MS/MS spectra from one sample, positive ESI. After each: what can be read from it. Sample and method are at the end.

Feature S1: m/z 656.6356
MZ:139.8927; y:45 / MZ:250.2527; y:54; id:C17H32N+ / MZ:262.2532; y:999; id:C18H32N+ / MZ:280.2636; y:185; id:C18H34NO+ / MZ:320.7219; y:45 / MZ:383.3161; y:510 / MZ:551.5019; y:202 / MZ:585.5005; y:48 / MZ:648.0428; y:45 / MZ:656.6362; y:58; id:C44H82NO2+ precursor
ID: Ion formula C44H82NO2+; adduct and structure open. Another ion of the same compound would help confirm this. (p = 0.93).

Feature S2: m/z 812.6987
MZ:252.2688; y:69; id:C17H34N+ / MZ:264.2686; y:999; id:C18H34N+ / MZ:282.2793; y:99; id:C18H36NO+ / MZ:614.6237; y:79; id:C42H80NO+ / MZ:632.6348; y:177; id:C42H82NO2+ / MZ:794.6887; y:81; id:C48H92NO7+
ID: hexosylceramide; HexCer 18:1;O2/24:0; C48H93NO8; [M+H]+.

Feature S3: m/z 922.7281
MZ:184.0735; y:999; id:C5H15NO4P+ / MZ:922.7366; y:58; id:C54H101NO8P+ precursor
ID: [M+H]+ of PC 46:4, C54H100NO8P (rule-based lipid annotation). Only the total of carbons and double bonds is known.

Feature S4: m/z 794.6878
MZ:252.2683; y:65; id:C17H34N+ / MZ:264.2685; y:999; id:C18H34N+ / MZ:282.2796; y:62; id:C18H36NO+ / MZ:614.6200; y:70 / MZ:616.6414; y:56; id:C42H82NO+ / MZ:632.6339; y:82; id:C42H82NO2+ / MZ:794.6858; y:144; id:C48H92NO7+ precursor
ID: C48H92NO7+; most likely C48H93NO8 as [M+H-H2O]+. No structure assigned. Likely class: Sphingolipids. (p = 0.98).

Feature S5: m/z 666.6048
MZ:59.0495; y:66; id:C3H7O+ / MZ:95.0850; y:76; id:C7H11+ / MZ:98.1266; y:71 / MZ:247.2370; y:77 / MZ:252.2677; y:90; id:C17H34N+ / MZ:264.2705; y:597 / MZ:336.8182; y:86 / MZ:339.2888; y:999; id:C21H39O3+ / MZ:367.3216; y:910; id:C23H43O3+ / MZ:470.3958; y:86 / MZ:631.5652; y:841; id:C41H75O4+
ID: [M+NH4]+ of DG 18:1_20:1, C41H76O5 (rule-based lipid annotation). Double-bond positions are not determined.

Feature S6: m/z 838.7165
MZ:90.9045; y:45 / MZ:252.2686; y:76; id:C17H34N+ / MZ:264.2686; y:999; id:C18H34N+ / MZ:282.2806; y:74; id:C18H36NO+ / MZ:292.2999; y:343; id:C20H38N+ / MZ:626.2393; y:40 / MZ:640.6380; y:74; id:C44H82NO+ / MZ:658.6517; y:253; id:C44H84NO2+ / MZ:706.0275; y:42 / MZ:820.6970; y:67
ID: Fragments are those of a hexosylceramide. Mass fits HexCer 44:2;O2, C50H95NO8, as [M+H]+. Sum composition; the individual chains are not resolved.

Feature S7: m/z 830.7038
MZ:184.0735; y:999; id:C5H15NO4P+
ID: Level 3: PC O-40:1 | C48H96NO7P | [M+H]+.

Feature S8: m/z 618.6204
MZ:250.2520; y:54; id:C17H32N+ / MZ:252.2686; y:116; id:C17H34N+ / MZ:264.2684; y:999; id:C18H34N+ / MZ:282.2792; y:130; id:C18H36NO+ / MZ:618.6145; y:49; id:C41H80NO2+ precursor
ID: ceramide; Cer 18:1;O2/23:0; C41H81NO3; [M+H-H2O]+. Double-bond positions are not determined.

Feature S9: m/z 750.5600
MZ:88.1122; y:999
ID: Unassigned.

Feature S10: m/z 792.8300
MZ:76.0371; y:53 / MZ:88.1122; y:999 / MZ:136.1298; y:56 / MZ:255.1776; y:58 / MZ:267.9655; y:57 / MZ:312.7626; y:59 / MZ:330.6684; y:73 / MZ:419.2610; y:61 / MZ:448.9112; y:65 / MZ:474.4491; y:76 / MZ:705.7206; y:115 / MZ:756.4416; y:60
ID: Unknown.

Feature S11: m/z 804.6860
MZ:184.0736; y:999; id:C5H15NO4P+
ID: Lipid: PC O-38:0 (C46H94NO7P, [M+H]+). Only the total of carbons and double bonds is known.

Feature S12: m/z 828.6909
MZ:184.0733; y:393; id:C9H12O4+• / MZ:252.2685; y:160; id:C17H34N+ / MZ:264.2685; y:999; id:C18H34N+ / MZ:282.2794; y:66 / MZ:384.3835; y:70 / MZ:618.6171; y:119; id:C41H80NO2+ / MZ:630.6183; y:441; id:C42H80NO2+ / MZ:648.6299; y:165; id:C42H82NO3+ / MZ:810.6764; y:69
ID: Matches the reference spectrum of HexCer 42:1;O3: C48H93NO9, ion [M+H]+. Sum composition; the individual chains are not resolved. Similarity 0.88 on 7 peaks.

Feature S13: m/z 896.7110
MZ:184.0735; y:999; id:C5H15NO4P+
ID: phosphatidylcholine; PC 44:3; C52H98NO8P; [M+H]+. Sum composition; the individual chains are not resolved.

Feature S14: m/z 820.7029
MZ:264.2685; y:999; id:C18H34N+ / MZ:282.2794; y:48; id:C18H36NO+ / MZ:292.2995; y:395; id:C20H38N+ / MZ:640.6362; y:124 / MZ:820.7004; y:124; id:C50H94NO7+ precursor
ID: C50H94NO7+; most likely C50H95NO8 as [M+H-H2O]+. No structure assigned. Likely class: Sphingolipids. (p = 0.92).

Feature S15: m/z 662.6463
MZ:252.2680; y:56; id:C17H34N+ / MZ:264.2685; y:999; id:C18H34N+ / MZ:278.2825; y:102 / MZ:282.2792; y:143; id:C18H36NO+ / MZ:495.2635; y:169 / MZ:551.3270; y:197 / MZ:607.3882; y:150 / MZ:626.6196; y:42 / MZ:644.6298; y:125
ID: Lipid: Cer 18:1;O2/25:1 (C43H83NO3, [M+H]+). Double-bond positions are not determined.

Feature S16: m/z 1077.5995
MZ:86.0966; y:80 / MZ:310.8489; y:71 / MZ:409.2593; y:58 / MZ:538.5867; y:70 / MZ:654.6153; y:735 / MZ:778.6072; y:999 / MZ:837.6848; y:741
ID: Not annotated.

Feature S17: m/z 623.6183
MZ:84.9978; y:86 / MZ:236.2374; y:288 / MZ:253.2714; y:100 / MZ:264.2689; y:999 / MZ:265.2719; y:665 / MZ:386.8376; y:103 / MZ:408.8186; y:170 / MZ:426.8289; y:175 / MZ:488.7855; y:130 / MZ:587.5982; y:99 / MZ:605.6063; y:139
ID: Not annotated.

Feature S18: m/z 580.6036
MZ:125.1060; y:64 / MZ:268.3000; y:999; id:C18H38N+ / MZ:286.3095; y:150; id:C18H40NO+ / MZ:312.3263; y:267; id:C20H42NO+ / MZ:323.6634; y:69 / MZ:562.5899; y:429 / MZ:580.6034; y:93; id:C38H78NO2+ precursor
ID: C38H78NO2+; most likely C38H77NO2 as [M+H]+. No structure assigned. (p = 0.98).
Possible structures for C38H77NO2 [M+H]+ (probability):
  N-[(2S,3R)-3-hydroxyoctadecan-2-yl]icosanamide, CCCCCCCCCCCCCCCCCCCC(=O)NC(C)C(O)CCCCCCCCCCCCCCC: 0.29
  N-(1-hydroxyoctadecan-2-yl)icosanamide, CCCCCCCCCCCCCCCCCCCC(=O)NC(CO)CCCCCCCCCCCCCCCC: 0.10
  something else: 0.61

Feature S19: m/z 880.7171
MZ:184.0734; y:999; id:C5H15NO4P+
ID: Level 3: PC O-44:4 | C52H98NO7P | [M+H]+. Only the total of carbons and double bonds is known.

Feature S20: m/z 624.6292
MZ:55.0324; y:37 / MZ:133.1291; y:52 / MZ:276.7091; y:46 / MZ:285.8152; y:48 / MZ:311.2956; y:192; id:C20H39O2+ / MZ:340.3574; y:254; id:C22H46NO+ / MZ:406.8103; y:60 / MZ:486.2350; y:50 / MZ:517.5243; y:63 / MZ:624.6276; y:999; id:C40H82NO3+ precursor
ID: Ion formula C40H82NO3+; adduct and structure open. (p = 0.93).

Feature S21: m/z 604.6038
MZ:252.2686; y:96; id:C17H34N+ / MZ:264.2687; y:999; id:C18H34N+ / MZ:282.2793; y:142; id:C18H36NO+ / MZ:604.6091; y:53; id:C40H78NO2+ precursor
ID: Lipid: Cer 18:1;O2/22:0 (C40H79NO3, [M+H-H2O]+). Double-bond positions are not determined.

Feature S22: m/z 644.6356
MZ:89.0598; y:169 / MZ:133.0862; y:248 / MZ:177.1118; y:78 / MZ:252.2682; y:92; id:C17H34N+ / MZ:264.2685; y:999; id:C18H34N+ / MZ:278.2842; y:103; id:C19H36N+ / MZ:282.2791; y:111; id:C18H36NO+ / MZ:644.6263; y:46
ID: Head-group and chain ions give ceramide: Cer 18:1;O2/25:1, C43H83NO3, [M+H-H2O]+. Double-bond positions are not determined.

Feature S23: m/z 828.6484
MZ:83.0857; y:41; id:C6H11+ / MZ:95.0856; y:45; id:C7H11+ / MZ:184.0734; y:216; id:C5H15NO4P+ / MZ:264.2671; y:41 / MZ:349.3488; y:45 / MZ:604.0850; y:44 / MZ:687.6287; y:999; id:C45H83O4+
ID: Ion formula C47H91NO8P+; adduct and structure open. (p = 0.99).

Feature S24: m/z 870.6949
MZ:184.0735; y:999; id:C5H15NO4P+
ID: C50H97NO8P+; most likely C50H96NO8P as [M+H]+. No structure assigned. (p = 0.96).

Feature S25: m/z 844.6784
MZ:184.0735; y:999; id:C5H15NO4P+
ID: C48H95NO8P+; most likely C48H94NO8P as [M+H]+. No structure assigned. (p = 1.00).

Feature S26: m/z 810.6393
MZ:363.2891; y:999; id:C23H39O3+ / MZ:389.3560; y:194 / MZ:496.6068; y:209 / MZ:694.2563; y:193 / MZ:724.5793; y:183; id:C46H79NO3P+
ID: Ion formula C47H89NO7P+; adduct and structure open. Likely class: Glycerophospholipids. (p = 0.91).

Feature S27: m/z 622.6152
MZ:252.2689; y:84; id:C17H34N+ / MZ:264.2686; y:999; id:C18H34N+ / MZ:282.2793; y:141; id:C18H36NO+ / MZ:426.8290; y:64 / MZ:604.6030; y:85; id:C40H78NO2+
ID: Fragments are those of a ceramide. Mass fits Cer 18:1;O2/22:0, C40H79NO3, as [M+H]+. Double-bond positions are not determined.

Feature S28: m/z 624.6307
MZ:266.2846; y:95; id:C18H36N+ / MZ:284.2945; y:267; id:C18H38NO+ / MZ:302.3065; y:46; id:C18H40NO2+ / MZ:340.3562; y:150; id:C22H46NO+ / MZ:588.6027; y:53 / MZ:606.6191; y:999; id:C40H80NO2+ / MZ:624.6266; y:125; id:C40H82NO3+ precursor
ID: [M+H]+ of Cer 40:0;O2, C40H81NO3; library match, given at the level the spectrum supports. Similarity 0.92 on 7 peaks.

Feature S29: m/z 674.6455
MZ:62.0646; y:48 / MZ:142.8235; y:68 / MZ:158.9294; y:59 / MZ:185.8447; y:51 / MZ:262.2530; y:329; id:C18H32N+ / MZ:264.2687; y:999; id:C18H34N+ / MZ:280.2626; y:71; id:C18H34NO+ / MZ:282.2786; y:78; id:C18H36NO+ / MZ:290.2841; y:77; id:C20H36N+ / MZ:596.9747; y:62 / MZ:656.6280; y:68
ID: Cer 44:3;O2, C44H83NO3, [M+H]+; ceramide by its class-specific fragments.

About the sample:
Source: Homo sapiens
Mass spectrometer: Thermo Q Exactive Orbitrap
Preparation in this study: Monophasic extraction from cell plates with butanol-methanol 1:1; reversed-phase Acquity CSH C18 (100 x 2.1 mm, 1.7 um) LC, Thermo Q Exactive Orbitrap, positive mode.
Genotype: THEM6 knockout 2 (CRISPR)
Extract: butanol-methanol 1:1
Material: prostate cancer cells
Strain: 22Rv1
Sample: condition: 22rv1_T6_KO2
Study: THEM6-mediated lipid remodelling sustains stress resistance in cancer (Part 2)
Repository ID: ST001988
